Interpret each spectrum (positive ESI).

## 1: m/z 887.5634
strong (>30%): 283.0196 [C6H13NaO9P+]
medium (5-30%): 140.0697 605.5499 606.5529 887.5560 [C45H85NaO13P+ precursor]
-> Likely formula C45H85O13P ([M+Na]+, ion C45H85NaO13P+). Class: Glycerophospholipids. Confidence 0.98. Observed at 478 s.

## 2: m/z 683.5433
strong (>30%): 353.2668 [C19H38NaO4+]
medium (5-30%): 350.2580 354.2701
weak (<5%): 231.1443 350.7607 355.2722
-> Composition C38H76NaO8+; not identified further. Confidence 0.99. Observed at 514 s.

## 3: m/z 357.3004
strong (>30%): 81.0706 [C6H9+] 83.0863 [C6H11+] 93.0700 [C7H9+] 95.0862 [C7H11+] 97.1011 [C7H13+] 107.0859 [C8H11+] 109.1016 [C8H13+] 121.1016 [C9H13+] 135.1171 [C10H15+] 149.1327 [C11H17+] 247.2428 [C18H31+] 265.2526 [C18H33O+] 339.2897 [C21H39O3+]
medium (5-30%): 79.0552 [C6H7+] 97.0656 [C6H9O+] 111.1177 [C8H15+] 123.1173 [C9H15+] 163.1475
-> MG 18:1, C21H40O4, [M+H]+ (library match). Double-bond position and branching are not determined. Observed at 522 s.

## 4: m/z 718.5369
strong (>30%): 306.2785 577.5176
medium (5-30%): 282.2789 [C18H36NO+] 307.2806 308.2832 313.2764 575.5034 [C37H67O4+] 578.5247 623.5028 [C34H72O7P+]
weak (<5%): 109.1061 184.0704 193.0845 239.2326 247.2426 [C18H31+] 327.2271 385.1888 601.5095 621.4855 [C34H70O7P+]
-> Level 3: PE 34:1 | C39H76NO8P | [M+H]+. Observed at 547 s.

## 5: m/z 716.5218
strong (>30%): 306.2795 [C20H36NO+] 575.5045 [C37H67O4+] 597.4100
medium (5-30%): 109.1038 282.2814 307.2813 308.2926 313.2737 [C19H37O3+] 573.4929 576.5061 577.5189 [C37H69O4+] 578.5224 598.4224 599.4231 [C37H60O4P+] 621.4937
weak (<5%): 135.1134 140.0672 200.9561
-> Lipid: PE 34:2 (C39H74NO8P, [M+H]+). Observed at 572 s.

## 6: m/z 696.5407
strong (>30%): 262.2536 [C18H32N+]
medium (5-30%): 250.2548 263.2554 272.2581 280.2615 516.4763 517.4787 518.4894 696.5439 [C40H74NO8+ precursor]
weak (<5%): 121.1013 233.2250 245.2251 504.4723 519.5024 534.4902 [C34H64NO3+] 597.4739 599.5044 [C39H67O4+] 622.0350
-> Likely formula C40H73NO8 ([M+H]+, ion C40H74NO8+). Class: Sphingolipids. Confidence 0.98. Observed at 601 s.

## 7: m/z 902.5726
strong (>30%): 599.5048 [C39H67O4+] 600.5068
medium (5-30%): 188.0921 [C8H14NO4+] 283.0180 305.9818 601.5051 [C35H69O7+]
weak (<5%): 195.0977 232.0365 250.0481 263.2337 304.0782 306.9768 337.2697 602.5166 819.5487 885.5833
-> Likely formula C47H84NO13P ([M+H]+, ion C47H85NO13P+). Class: Glycerophospholipids. Confidence 0.96. Observed at 609 s.
Chance of each structure for C47H84NO13P [M+H]+: CCCCCC=CCC=CCCCCCCCC(=O)OCC(COP(=O)(O)OCCNCC1(O)OCC(O)C(O)C1O)OC(=O)CCCCCCCC=CCC=CCCCCC (in silico) 22%; none of these 78%

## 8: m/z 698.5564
strong (>30%): 262.2532 [C18H32N+]
medium (5-30%): 250.2532 [C17H32N+] 263.2565 280.2634 [C18H34NO+] 500.4836 [C34H62NO+] 518.4927 [C34H64NO2+] 519.4968 680.5454 [C40H74NO7+]
weak (<5%): 256.2633 502.5020 599.5005 681.5479
-> Likely formula C40H75NO8 ([M+H]+, ion C40H76NO8+). Class: Sphingolipids. Confidence 0.99. Observed at 612 s.

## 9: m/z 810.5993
strong (>30%): 146.9818 [C2H5NaO4P+] 184.0731 627.5303 628.5395 751.5245 [C41H77NaO8P+] 810.5959 [C44H86NNaO8P+ precursor]
medium (5-30%): 86.0965 [C5H12N+] 123.0415 [C5H8NaO2+] 185.0785 265.2564 467.2569 605.5506 606.5609 625.5225 [C41H69O4+] 629.5387 752.5233 [C40H76NNaO8P+] 753.5312 808.5817
-> Composition C44H86NNaO8P+; not identified further. Class: Glycerophospholipids. Confidence 0.95. Observed at 627 s.

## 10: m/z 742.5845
strong (>30%): 262.2538 [C18H32N+]
medium (5-30%): 233.2265 [C17H29+] 245.2281 250.2538 [C17H32N+] 263.2573 280.2642 [C18H34NO+] 300.2932 306.2802 [C20H36NO+] 532.5074 544.5080 545.5164 [C33H69O5+] 546.5216 562.5209 [C36H68NO3+] 563.5229 724.5734 [C42H78NO8+]
weak (<5%): 119.0849 [C9H11+] 247.2423 [C18H31+] 603.5355 [C39H71O4+]
-> Likely formula C42H79NO9 ([M+H]+, ion C42H80NO9+). Class: Sphingolipids. Confidence 0.97. Observed at 634 s.

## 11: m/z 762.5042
strong (>30%): 164.0084 [C2H8NNaO4P+] 184.0736 599.5037 621.4882 622.4904 719.4606 762.5064 [C41H74NNaO8P+ precursor]
medium (5-30%): 120.9672 197.0806 [C10H13O4+] 235.1329 [C14H19O3+] 255.1240 [C13H19O5+] 263.2380 [C18H31O+] 439.2259 [C23H36O6P+] 440.2201 457.2373 [C23H38O7P+] 600.5135 639.4899 [C39H69NaO3P+] 720.4600 [C38H68NNaO8P+]
-> Composition C41H74NNaO8P+; not identified further. Class: Glycerophospholipids. Confidence 0.95. Observed at 655 s.

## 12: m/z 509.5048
strong (>30%): 254.2483 [C16H32NO+] 282.2789 [C18H36NO+]
medium (5-30%): 123.0414 226.2166 [C14H28NO+] 243.2434 [C14H31N2O+] 253.2646 [C16H33N2+] 255.2534 271.2742 [C16H35N2O+] 281.2956 [C18H37N2+] 283.2839 299.3047 310.3109 [C20H40NO+] 311.3148 507.3350
weak (<5%): 223.0908 225.2312 309.3267 [C20H41N2+] 327.3388 [C20H43N2O+]
-> Likely formula C32H64N2O2 ([M+H]+, ion C32H65N2O2+). Confidence 0.94. Observed at 677 s.
Chance of each structure for C32H64N2O2 [M+H]+: N-[2-(tetradecanoylamino)ethyl]hexadecanamide, CCCCCCCCCCCCCCCC(=O)NCCNC(=O)CCCCCCCCCCCCC 50%; none of these 50%

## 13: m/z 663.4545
strong (>30%): 495.2662 [C30H40O4P+] 551.3284 [C34H48O4P+] 607.3934 [C38H56O4P+]
medium (5-30%): 311.2997 383.1426 [C22H24O4P+] 439.2018 440.2064 496.2702 497.2769 552.3317 553.3436 608.3950 663.4543 [C42H64O4P+ precursor]
weak (<5%): 123.0427 209.0789 329.1589 405.2274 661.4453
-> [M+H]+ of Tris(2,4-di-tert-butylphenyl)phosphate (C42H63O4P); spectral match. CC(C)(C)c1ccc(OP(=O)(Oc2ccc(C(C)(C)C)cc2C(C)(C)C)Oc2ccc(C(C)(C)C)cc2C(C)(C)C)c(C(C)(C)C)c1. Compound class: Organic acids and derivatives / Organic phosphoric acids and derivatives. Observed at 718 s.

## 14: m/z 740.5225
strong (>30%): 200.9523 599.5062 [C39H67O4+] 600.5072
medium (5-30%): 90.9785 123.1182 137.1325 [C10H17+] 158.9658 226.9522 263.2387 306.2820 336.9277 337.2720 362.9288 404.9125 601.5068
weak (<5%): 81.0721 164.0096 472.9031
-> Lipid: PE 36:4 (C41H74NO8P, [M+H]+). Only the total of carbons and double bonds is known. Observed at 789 s.

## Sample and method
Source given for the study: food metagenome
Mass spectrometer: maXis
Run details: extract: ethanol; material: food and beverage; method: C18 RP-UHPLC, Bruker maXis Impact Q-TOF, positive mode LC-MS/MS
Dataset: Global Foodomics dataset 3500
Keywords: food
Accession: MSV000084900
